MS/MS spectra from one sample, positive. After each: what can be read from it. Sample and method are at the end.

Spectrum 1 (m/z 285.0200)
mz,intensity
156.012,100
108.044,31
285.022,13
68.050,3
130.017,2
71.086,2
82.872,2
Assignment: [M+H]+ of C10H9ClN4O2S: Sulfachloropyridazine, Nc1ccc(S(=O)(=O)Nc2ccc(Cl)nn2)cc1, or an isomer much like it. Class: Benzene and substituted derivatives. Confidence 0.93. Eluted at 1.7 min.
Peak assignments: m/z 285.022 C10H10ClN4O2S+ precursor | m/z 156.012 C6H6NO2S+ | m/z 108.044 C6H6NO+
Candidates for C10H9ClN4O2S [M+H]+, with the chance of each: Sulfachloropyridazine, Nc1ccc(S(=O)(=O)Nc2ccc(Cl)nn2)cc1, p=0.45 | Sulfaclozine, Nc1ccc(S(=O)(=O)Nc2cncc(Cl)n2)cc1, p=0.04 | none of these, p=0.51

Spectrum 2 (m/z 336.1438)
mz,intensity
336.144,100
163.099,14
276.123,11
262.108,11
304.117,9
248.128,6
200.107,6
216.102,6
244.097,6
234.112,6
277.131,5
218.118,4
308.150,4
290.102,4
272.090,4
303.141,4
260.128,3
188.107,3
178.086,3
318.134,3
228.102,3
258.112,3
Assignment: Ion formula probably C17H22NO6+. Confidence 0.75. Eluted at 0.3 min.
Peak assignments: m/z 336.144 C17H22NO6+ precursor | m/z 318.134 C17H20NO5+ | m/z 308.150 C16H22NO5+ | m/z 304.117 C16H18NO5+ | m/z 290.102 C15H16NO5+ | m/z 277.131 C15H19NO4+• | m/z 276.123 C15H18NO4+ | m/z 262.108 C14H16NO4+ | m/z 260.128 C15H18NO3+ | m/z 258.112 C15H16NO3+ | m/z 248.128 C14H18NO3+ | m/z 244.097 C14H14NO3+ | m/z 234.112 C13H16NO3+ | m/z 228.102 C14H14NO2+ | m/z 218.118 C13H16NO2+ | m/z 216.102 C13H14NO2+ | m/z 200.107 C13H14NO+ | m/z 188.107 C12H14NO+ | m/z 178.086 C10H12NO2+ | m/z 163.099 C10H13NO+•

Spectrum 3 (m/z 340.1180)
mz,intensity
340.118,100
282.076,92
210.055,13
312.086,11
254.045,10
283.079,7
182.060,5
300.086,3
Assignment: Ion formula probably C19H18NO5+. Confidence 0.73. Eluted at 0.3 min.
Peak assignments: m/z 340.118 C19H18NO5+ precursor | m/z 312.086 C17H14NO5+ | m/z 282.076 C16H12NO4+ | m/z 254.045 C14H8NO4+ | m/z 210.055 C13H8NO2+ | m/z 182.060 C12H8NO+

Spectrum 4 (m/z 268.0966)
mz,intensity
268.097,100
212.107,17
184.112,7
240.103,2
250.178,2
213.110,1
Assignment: Composition C16H14NO3+; not identified further. Class: Coumarins and derivatives. Confidence 1.00. Eluted at 4.8 min.
Peak assignments: m/z 268.097 C16H14NO3+ precursor | m/z 240.103 C15H14NO2+ | m/z 212.107 C14H14NO+ | m/z 184.112 C13H14N+
Candidates, with the chance of each: Coumarin 343, O=C(O)c1cc2cc3c4c(c2oc1=O)CCCN4CCC3 as [M+H-H2O]+, p=0.30 | Cc1cc(=O)oc2c1c(=O)n1c3c(cccc23)CCC1 as [M+H]+, p=0.04 | none of these, p=0.66

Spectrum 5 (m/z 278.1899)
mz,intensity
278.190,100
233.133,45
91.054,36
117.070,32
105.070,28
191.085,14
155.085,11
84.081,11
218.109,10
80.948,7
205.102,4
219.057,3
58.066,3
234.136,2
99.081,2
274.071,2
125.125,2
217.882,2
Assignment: Composition C20H24N+; not identified further. Class: Dibenzocycloheptenes. Confidence 1.00. Eluted at 4.7 min.
Peak assignments: m/z 278.190 C20H24N+ precursor | m/z 233.133 C18H17+ | m/z 218.109 C17H14+• | m/z 205.102 C16H13+ | m/z 191.085 C15H11+ | m/z 155.085 C12H11+ | m/z 117.070 C9H9+ | m/z 105.070 C8H9+ | m/z 91.054 C7H7+ | m/z 84.081 C5H10N+ | m/z 58.066 C3H8N+

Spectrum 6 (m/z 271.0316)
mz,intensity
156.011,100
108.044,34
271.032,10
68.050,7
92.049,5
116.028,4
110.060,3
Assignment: sulfamethizole, C9H10N4O2S2, [M+H]+, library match (level 2). SMILES Cc1nnc(NS(=O)(=O)c2ccc(N)cc2)s1. Compound class: Benzenoids > Benzene and substituted derivatives. Eluted at 1.4 min.
Peak assignments: m/z 271.032 C9H11N4O2S2+ precursor | m/z 156.011 C6H6NO2S+ from *S(=O)(=O)c1ccc(N)cc1 | m/z 116.028 C3H6N3S+ | m/z 110.060 C6H8NO+ | m/z 108.044 C6H6NO+ | m/z 92.049 C6H6N+ from *c1ccc(N)cc1

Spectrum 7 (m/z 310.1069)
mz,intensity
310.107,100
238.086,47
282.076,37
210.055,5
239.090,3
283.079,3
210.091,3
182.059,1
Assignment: Ion formula probably C18H16NO4+. Confidence 0.58. Eluted at 0.3 min.
Peak assignments: m/z 310.107 C18H16NO4+ precursor | m/z 282.076 C16H12NO4+ | m/z 238.086 C15H12NO2+ | m/z 210.091 C14H12NO+ | m/z 210.055 C13H8NO2+

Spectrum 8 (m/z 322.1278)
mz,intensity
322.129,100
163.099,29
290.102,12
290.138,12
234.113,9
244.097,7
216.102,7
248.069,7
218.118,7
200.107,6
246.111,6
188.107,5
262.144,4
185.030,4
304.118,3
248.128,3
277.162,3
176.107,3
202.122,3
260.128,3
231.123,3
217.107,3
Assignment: Ion formula probably C16H20NO6+. Confidence 0.86. Eluted at 0.3 min.
Peak assignments: m/z 322.129 C16H20NO6+ precursor | m/z 304.118 C16H18NO5+ | m/z 290.102 C15H16NO5+ | m/z 260.128 C15H18NO3+ | m/z 248.128 C14H18NO3+ | m/z 248.069 C13H12O5+• | m/z 244.097 C14H14NO3+ | m/z 234.113 C13H16NO3+ | m/z 218.118 C13H16NO2+ | m/z 216.102 C13H14NO2+ | m/z 202.122 C13H16NO+ | m/z 200.107 C13H14NO+ | m/z 188.107 C12H14NO+ | m/z 176.107 C11H14NO+ | m/z 163.099 C10H13NO+•

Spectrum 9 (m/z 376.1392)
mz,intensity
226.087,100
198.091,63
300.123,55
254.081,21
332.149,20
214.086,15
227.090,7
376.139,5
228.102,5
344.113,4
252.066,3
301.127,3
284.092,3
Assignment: C19H22NO7+; most likely C19H21NO7 as [M+H]+. No structure assigned. Confidence 0.90. Eluted at 0.3 min.
Peak assignments: m/z 376.139 C19H22NO7+ precursor | m/z 344.113 C18H18NO6+ | m/z 332.149 C18H22NO5+ | m/z 300.123 C17H18NO4+ | m/z 254.081 C15H12NO3+ | m/z 228.102 C14H14NO2+ | m/z 226.087 C14H12NO2+ | m/z 214.086 C13H12NO2+ | m/z 198.091 C13H12NO+

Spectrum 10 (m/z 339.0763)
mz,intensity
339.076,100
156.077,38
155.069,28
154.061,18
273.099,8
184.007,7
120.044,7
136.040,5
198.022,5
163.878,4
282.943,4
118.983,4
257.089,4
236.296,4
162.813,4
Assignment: C13H15N4O5S+; most likely C13H14N4O5S as [M+H]+. No structure assigned. Class: Benzene and substituted derivatives. Confidence 0.96. Eluted at 3.3 min.
Peak assignments: m/z 339.076 C13H15N4O5S+ precursor | m/z 273.099 C13H13N4O3+ | m/z 257.089 C9H13N4O5+ | m/z 198.022 C8H8NO3S+ | m/z 184.007 C7H6NO3S+ | m/z 156.077 C6H10N3O2+ | m/z 155.069 C6H9N3O2+• | m/z 154.061 C6H8N3O2+ | m/z 136.040 C7H6NO2+ | m/z 120.044 C7H6NO+
Candidates for C13H14N4O5S [M+H]+, with the chance of each: COc1cc(NS(=O)(=O)c2ccc(NC=O)cc2)nc(OC)n1, p=0.49 | COc1cc(OC)nc(NS(=O)(=O)c2ccc(NC=O)cc2)n1 (in silico), p=0.06 | none of these, p=0.45

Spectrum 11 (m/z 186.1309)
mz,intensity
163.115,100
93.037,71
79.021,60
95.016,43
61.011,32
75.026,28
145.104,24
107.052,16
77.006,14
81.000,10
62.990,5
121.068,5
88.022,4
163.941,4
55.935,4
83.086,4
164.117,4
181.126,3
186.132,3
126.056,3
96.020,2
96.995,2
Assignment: No annotation. Eluted at 1.1 min.

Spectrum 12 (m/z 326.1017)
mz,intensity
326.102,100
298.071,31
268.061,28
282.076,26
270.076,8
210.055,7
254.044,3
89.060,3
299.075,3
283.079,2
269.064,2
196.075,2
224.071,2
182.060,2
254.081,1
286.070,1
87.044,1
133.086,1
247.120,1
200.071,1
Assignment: Composition C18H16NO5+; not identified further. Confidence 0.95. Eluted at 0.3 min.
Peak assignments: m/z 326.102 C18H16NO5+ precursor | m/z 298.071 C16H12NO5+ | m/z 286.070 C15H12NO5+ | m/z 282.076 C16H12NO4+ | m/z 270.076 C15H12NO4+ | m/z 268.061 C15H10NO4+ | m/z 254.081 C15H12NO3+ | m/z 254.044 C14H8NO4+ | m/z 224.071 C14H10NO2+ | m/z 210.055 C13H8NO2+ | m/z 196.075 C13H10NO+ | m/z 182.060 C12H8NO+

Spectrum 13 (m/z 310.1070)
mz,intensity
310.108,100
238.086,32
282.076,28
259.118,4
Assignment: C18H16NO4+; most likely C18H15NO4 as [M+H]+. No structure assigned. Confidence 0.90. Eluted at 0.8 min.
Peak assignments: m/z 310.108 C18H16NO4+ precursor | m/z 282.076 C16H12NO4+ | m/z 238.086 C15H12NO2+
Candidates for C18H15NO4 [M+H]+, with the chance of each: ethyl 4-(1,3-dioxo-4H-isoquinolin-2-yl)benzoate, CCOC(=O)c1ccc(N2C(=O)Cc3ccccc3C2=O)cc1, p=0.44 | ethyl 2-(4-hydroxyphenyl)-4-oxoquinoline-1-carboxylate, CCOC(=O)n1c(-c2ccc(O)cc2)cc(=O)c2ccccc21, p=0.05 | none of these, p=0.51

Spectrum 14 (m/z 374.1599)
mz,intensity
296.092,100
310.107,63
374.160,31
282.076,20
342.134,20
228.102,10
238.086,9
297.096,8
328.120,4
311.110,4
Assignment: C20H24NO6+; most likely C20H23NO6 as [M+H]+. No structure assigned. Confidence 0.95. Eluted at 0.4 min.
Peak assignments: m/z 374.160 C20H24NO6+ precursor | m/z 342.134 C19H20NO5+ | m/z 310.107 C18H16NO4+ | m/z 296.092 C17H14NO4+ | m/z 238.086 C15H12NO2+ | m/z 228.102 C14H14NO2+

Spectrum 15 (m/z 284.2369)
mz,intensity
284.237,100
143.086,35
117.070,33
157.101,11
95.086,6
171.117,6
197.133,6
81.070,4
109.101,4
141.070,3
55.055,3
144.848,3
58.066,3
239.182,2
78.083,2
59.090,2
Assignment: Composition C20H30N+; not identified further. Confidence 1.00. Eluted at 4.9 min.
Peak assignments: m/z 284.237 C20H30N+ precursor | m/z 197.133 C15H17+ | m/z 171.117 C13H15+ | m/z 157.101 C12H13+ | m/z 143.086 C11H11+ | m/z 141.070 C11H9+ | m/z 117.070 C9H9+ | m/z 109.101 C8H13+ | m/z 95.086 C7H11+ | m/z 81.070 C6H9+ | m/z 58.066 C3H8N+ | m/z 55.055 C4H7+

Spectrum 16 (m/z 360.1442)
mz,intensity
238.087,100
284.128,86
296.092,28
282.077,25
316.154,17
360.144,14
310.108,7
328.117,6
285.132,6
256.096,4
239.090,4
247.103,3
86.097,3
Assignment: C19H22NO6+; most likely C19H21NO6 as [M+H]+. No structure assigned. Confidence 0.96. Eluted at 0.3 min.
Peak assignments: m/z 360.144 C19H22NO6+ precursor | m/z 328.117 C18H18NO5+ | m/z 316.154 C18H22NO4+ | m/z 310.108 C18H16NO4+ | m/z 296.092 C17H14NO4+ | m/z 284.128 C17H18NO3+ | m/z 282.077 C16H12NO4+ | m/z 256.096 C15H14NO3+ | m/z 238.087 C15H12NO2+

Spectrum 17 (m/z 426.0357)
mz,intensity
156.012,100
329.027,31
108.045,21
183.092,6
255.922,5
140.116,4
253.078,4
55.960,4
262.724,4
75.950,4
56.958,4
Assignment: C15H16N5O4S3+; most likely C15H15N5O4S3 as [M+H]+. No structure assigned. Class: Benzene and substituted derivatives. Confidence 0.96. Eluted at 3.5 min.
Peak assignments: m/z 156.012 C6H6NO2S+ | m/z 108.045 C6H6NO+
Candidates for C15H15N5O4S3 [M+H]+, with the chance of each: Cc1nnc(NS(=O)(=O)c2ccc(NS(=O)(=O)c3ccc(N)cc3)cc2)s1 (in silico), p=0.22 | none of these, p=0.78

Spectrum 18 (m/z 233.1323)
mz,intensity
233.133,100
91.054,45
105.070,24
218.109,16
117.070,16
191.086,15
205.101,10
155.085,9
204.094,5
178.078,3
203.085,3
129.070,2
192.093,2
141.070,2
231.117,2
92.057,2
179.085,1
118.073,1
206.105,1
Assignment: Composition C18H17+; not identified further. Confidence 1.00. Eluted at 4.2 min.
Peak assignments: m/z 233.133 C18H17+ precursor | m/z 218.109 C17H14+• | m/z 205.101 C16H13+ | m/z 204.094 C16H12+• | m/z 203.085 C16H11+ | m/z 191.086 C15H11+ | m/z 155.085 C12H11+ | m/z 129.070 C10H9+ | m/z 117.070 C9H9+ | m/z 105.070 C8H9+ | m/z 91.054 C7H7+

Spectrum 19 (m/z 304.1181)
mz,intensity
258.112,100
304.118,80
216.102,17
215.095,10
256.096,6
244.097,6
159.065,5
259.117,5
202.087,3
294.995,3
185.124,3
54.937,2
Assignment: C16H18NO5+; most likely C16H17NO5 as [M+H]+. No structure assigned. Confidence 0.89. Eluted at 3.9 min.
Peak assignments: m/z 304.118 C16H18NO5+ precursor | m/z 258.112 C15H16NO3+ | m/z 256.096 C15H14NO3+ | m/z 244.097 C14H14NO3+ | m/z 216.102 C13H14NO2+ | m/z 215.095 C13H13NO2+• | m/z 159.065 C7H11O4+

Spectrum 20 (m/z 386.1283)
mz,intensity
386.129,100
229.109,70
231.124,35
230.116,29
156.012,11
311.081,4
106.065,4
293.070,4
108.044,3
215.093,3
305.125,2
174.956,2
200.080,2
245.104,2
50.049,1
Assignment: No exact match. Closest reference: Sulfapyrazole, Cc1cc(NS(=O)(=O)c2ccc(N)cc2)n(-c2ccccc2)n1 ([M+H]+ 329.1067), shifted by +57.0215 (+C2H3NO). Formula C18H19N5O3S, [M+H]+. The formula is firmer than the structure. Eluted at 5.1 min.
Peak assignments: m/z 386.129 C18H20N5O3S+ precursor | m/z 293.070 C12H13N4O3S+ | m/z 231.124 C12H15N4O+ | m/z 230.116 C12H14N4O+• | m/z 229.109 C12H13N4O+ | m/z 215.093 C11H11N4O+ | m/z 156.012 C6H6NO2S+ | m/z 108.044 C6H6NO+ | m/z 106.065 C7H8N+

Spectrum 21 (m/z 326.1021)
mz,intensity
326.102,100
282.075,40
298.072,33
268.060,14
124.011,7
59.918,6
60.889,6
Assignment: Composition C18H16NO5+; not identified further. Confidence 0.98. Eluted at 2.5 min.
Peak assignments: m/z 326.102 C18H16NO5+ precursor | m/z 298.072 C16H12NO5+ | m/z 282.075 C16H12NO4+ | m/z 268.060 C15H10NO4+

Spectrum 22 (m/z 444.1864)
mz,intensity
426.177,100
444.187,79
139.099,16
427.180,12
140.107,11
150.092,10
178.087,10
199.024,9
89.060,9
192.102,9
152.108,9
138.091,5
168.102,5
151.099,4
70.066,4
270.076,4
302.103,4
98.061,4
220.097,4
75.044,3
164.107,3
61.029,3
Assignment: Best formula C20H29NO10 as [M+H]+; not identified further. Eluted at 0.3 min.
Peak assignments: m/z 444.187 C20H30NO10+ precursor | m/z 426.177 C20H28NO9+ | m/z 199.024 C8H7O6+ | m/z 192.102 C11H14NO2+ | m/z 178.087 C10H12NO2+ | m/z 168.102 C9H14NO2+ | m/z 152.108 C9H14NO+ | m/z 150.092 C9H12NO+ | m/z 140.107 C8H14NO+ | m/z 138.091 C8H12NO+ | m/z 89.060 C4H9O2+

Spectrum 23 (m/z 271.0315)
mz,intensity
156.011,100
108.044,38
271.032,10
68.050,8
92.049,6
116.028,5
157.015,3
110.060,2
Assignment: Neutral formula C9H10N4O2S2 ([M+H]+); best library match sulfamethizole, SMILES Cc1nnc(NS(=O)(=O)c2ccc(N)cc2)s1. No standard was run, so an isomer is possible. Compound class: Benzenoids / Benzene and substituted derivatives. Eluted at 0.4 min.
Peak assignments: m/z 271.032 C9H11N4O2S2+ precursor | m/z 156.011 C6H6NO2S+ from *S(=O)(=O)c1ccc(N)cc1 | m/z 116.028 C3H6N3S+ | m/z 110.060 C6H8NO+ | m/z 108.044 C6H6NO+ | m/z 92.049 C6H6N+ from *c1ccc(N)cc1

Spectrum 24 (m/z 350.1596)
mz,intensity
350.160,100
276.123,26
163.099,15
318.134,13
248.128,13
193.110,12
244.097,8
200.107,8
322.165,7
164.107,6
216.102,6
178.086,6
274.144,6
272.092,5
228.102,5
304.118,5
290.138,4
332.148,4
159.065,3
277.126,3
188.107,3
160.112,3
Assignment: Composition C18H24NO6+; not identified further. Confidence 1.00. Eluted at 0.3 min.
Peak assignments: m/z 350.160 C18H24NO6+ precursor | m/z 332.148 C18H22NO5+ | m/z 322.165 C17H24NO5+ | m/z 318.134 C17H20NO5+ | m/z 304.118 C16H18NO5+ | m/z 290.138 C16H20NO4+ | m/z 276.123 C15H18NO4+ | m/z 274.144 C16H20NO3+ | m/z 272.092 C15H14NO4+ | m/z 248.128 C14H18NO3+ | m/z 244.097 C14H14NO3+ | m/z 228.102 C14H14NO2+ | m/z 216.102 C13H14NO2+ | m/z 200.107 C13H14NO+ | m/z 193.110 C11H15NO2+• | m/z 188.107 C12H14NO+ | m/z 178.086 C10H12NO2+ | m/z 164.107 C10H14NO+ | m/z 163.099 C10H13NO+• | m/z 160.112 C11H14N+ | m/z 159.065 C7H11O4+

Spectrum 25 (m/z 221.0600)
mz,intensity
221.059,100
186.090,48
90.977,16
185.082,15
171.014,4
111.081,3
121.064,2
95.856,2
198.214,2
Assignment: C10H10ClN4+; most likely C10H9ClN4 as [M+H]+. No structure assigned. Confidence 0.93. Eluted at 2.3 min.
Peak assignments: m/z 221.059 C10H10ClN4+ precursor | m/z 186.090 C10H10N4+• | m/z 185.082 C10H9N4+
Candidates for C10H9ClN4 [M+H]+, with the chance of each: 4-N-(6-chloropyridazin-3-yl)benzene-1,4-diamine, Nc1ccc(Nc2ccc(Cl)nn2)cc1, p=0.28 | 4-N-(5-chloropyrimidin-2-yl)benzene-1,4-diamine, Nc1ccc(Nc2ncc(Cl)cn2)cc1, p=0.04 | Nc1ccc(Nc2nccc(Cl)n2)cc1 (in silico), p=0.03 | none of these, p=0.65

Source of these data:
Source: Mus musculus
Instrument: Q Exactive
Study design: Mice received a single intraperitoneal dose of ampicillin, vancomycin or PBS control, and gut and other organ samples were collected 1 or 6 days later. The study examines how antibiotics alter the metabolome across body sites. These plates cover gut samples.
Method: reverse phase C18, positive ESI, Q Exactive
Run type: standard
Extract: methanol-water (1:1)
Title: ABX 3D Mouse Plates 1-16
